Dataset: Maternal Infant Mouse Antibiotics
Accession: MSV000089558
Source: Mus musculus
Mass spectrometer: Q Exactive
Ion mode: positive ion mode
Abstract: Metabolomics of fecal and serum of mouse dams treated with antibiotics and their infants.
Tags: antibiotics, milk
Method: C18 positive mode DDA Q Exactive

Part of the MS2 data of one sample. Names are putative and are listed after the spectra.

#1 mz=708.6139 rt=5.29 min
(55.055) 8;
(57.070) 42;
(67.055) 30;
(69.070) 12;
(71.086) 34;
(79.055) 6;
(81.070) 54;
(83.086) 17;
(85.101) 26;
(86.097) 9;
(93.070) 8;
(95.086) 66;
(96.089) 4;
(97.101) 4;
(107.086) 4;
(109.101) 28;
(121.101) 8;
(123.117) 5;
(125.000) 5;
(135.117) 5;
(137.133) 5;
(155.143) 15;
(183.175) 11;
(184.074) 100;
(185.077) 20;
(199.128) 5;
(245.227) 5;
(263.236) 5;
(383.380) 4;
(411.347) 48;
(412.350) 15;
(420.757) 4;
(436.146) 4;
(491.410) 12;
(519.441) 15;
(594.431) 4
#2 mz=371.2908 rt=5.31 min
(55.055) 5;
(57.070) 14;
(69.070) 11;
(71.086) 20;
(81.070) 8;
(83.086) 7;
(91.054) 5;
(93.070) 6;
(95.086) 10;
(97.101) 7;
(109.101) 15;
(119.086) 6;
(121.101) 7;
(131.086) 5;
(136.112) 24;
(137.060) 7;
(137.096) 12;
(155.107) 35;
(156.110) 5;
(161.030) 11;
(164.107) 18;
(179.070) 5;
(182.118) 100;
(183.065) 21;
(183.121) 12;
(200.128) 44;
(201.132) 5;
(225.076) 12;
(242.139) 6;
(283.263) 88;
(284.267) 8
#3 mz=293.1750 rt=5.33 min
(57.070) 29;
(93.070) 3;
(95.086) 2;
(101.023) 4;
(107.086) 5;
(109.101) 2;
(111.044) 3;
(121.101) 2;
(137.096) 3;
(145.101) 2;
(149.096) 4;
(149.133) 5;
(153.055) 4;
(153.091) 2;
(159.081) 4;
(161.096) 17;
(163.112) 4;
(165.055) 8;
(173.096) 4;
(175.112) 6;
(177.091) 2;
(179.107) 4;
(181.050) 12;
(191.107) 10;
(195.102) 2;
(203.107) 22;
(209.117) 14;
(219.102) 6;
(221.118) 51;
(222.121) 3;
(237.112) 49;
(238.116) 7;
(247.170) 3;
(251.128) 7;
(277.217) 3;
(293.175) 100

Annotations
1 (708.6139): Lipid: TG 40:2 (C43H78O6, [M+NH4]+). Sum composition; the individual chains are not resolved.
Annotated peaks: m/z 55.055 C4H7+ | m/z 57.070 C4H9+ | m/z 67.055 C5H7+ | m/z 69.070 C5H9+ | m/z 71.086 C5H11+ | m/z 79.055 C6H7+ | m/z 81.070 C6H9+ | m/z 83.086 C6H11+ | m/z 85.101 C6H13+ | m/z 93.070 C7H9+ | m/z 95.086 C7H11+ | m/z 97.101 C7H13+ | m/z 107.086 C8H11+ | m/z 109.101 C8H13+ | m/z 121.101 C9H13+ | m/z 123.117 C9H15+ | m/z 135.117 C10H15+ | m/z 137.133 C10H17+ | m/z 155.143 C10H19O+ | m/z 183.175 C12H23O+ | m/z 245.227 C18H29+ | m/z 411.347 C25H47O4+ | m/z 491.410 C31H55O4+ | m/z 519.441 C33H59O4+
2 (371.2908): Ion formula C20H39N2O4+; adduct and structure open. Class: Fatty Acyls.
Annotated peaks: m/z 55.055 C4H7+ | m/z 57.070 C4H9+ | m/z 69.070 C5H9+ | m/z 71.086 C5H11+ | m/z 81.070 C6H9+ | m/z 83.086 C6H11+ | m/z 91.054 C7H7+ | m/z 93.070 C7H9+ | m/z 95.086 C7H11+ | m/z 97.101 C7H13+ | m/z 109.101 C8H13+ | m/z 119.086 C9H11+ | m/z 121.101 C9H13+ | m/z 131.086 C10H11+ | m/z 136.112 C9H14N+ | m/z 137.060 C8H9O2+ | m/z 137.096 C9H13O+ | m/z 155.107 C9H15O2+ | m/z 164.107 C10H14NO+ | m/z 179.070 C10H11O3+ | m/z 182.118 C10H16NO2+ | m/z 183.065 C9H11O4+ | m/z 200.128 C10H18NO3+ | m/z 242.139 C12H20NO4+ | m/z 283.263 C18H35O2+ (C2H4N2O2 lost)
3 (293.1750): Ion formula C17H25O4+; adduct and structure open. (p = 1.00).
Annotated peaks: m/z 57.070 C4H9+ | m/z 93.070 C7H9+ | m/z 95.086 C7H11+ | m/z 101.023 C4H5O3+ | m/z 107.086 C8H11+ | m/z 109.101 C8H13+ | m/z 111.044 C6H7O2+ | m/z 121.101 C9H13+ | m/z 137.096 C9H13O+ | m/z 145.101 C11H13+ | m/z 149.096 C10H13O+ | m/z 149.133 C11H17+ | m/z 153.055 C8H9O3+ | m/z 153.091 C9H13O2+ | m/z 159.081 C11H11O+ | m/z 161.096 C11H13O+ | m/z 163.112 C11H15O+ | m/z 165.055 C9H9O3+ | m/z 173.096 C12H13O+ | m/z 175.112 C12H15O+ | m/z 177.091 C11H13O2+ | m/z 179.107 C11H15O2+ | m/z 181.050 C9H9O4+ | m/z 191.107 C12H15O2+ | m/z 195.102 C11H15O3+ (C6H10O lost) | m/z 203.107 C13H15O2+ (C4H10O2 lost) | m/z 209.117 C12H17O3+ (C5H8O lost) | m/z 219.102 C13H15O3+ (C4H10O lost) | m/z 221.118 C13H17O3+ (C4H8O lost) | m/z 237.112 C13H17O4+ (C4H8 lost) | m/z 247.170 C16H23O2+ (CH2O2 lost) | m/z 251.128 C14H19O4+ (C3H6 lost) | m/z 293.175 C17H25O4+ (precursor)
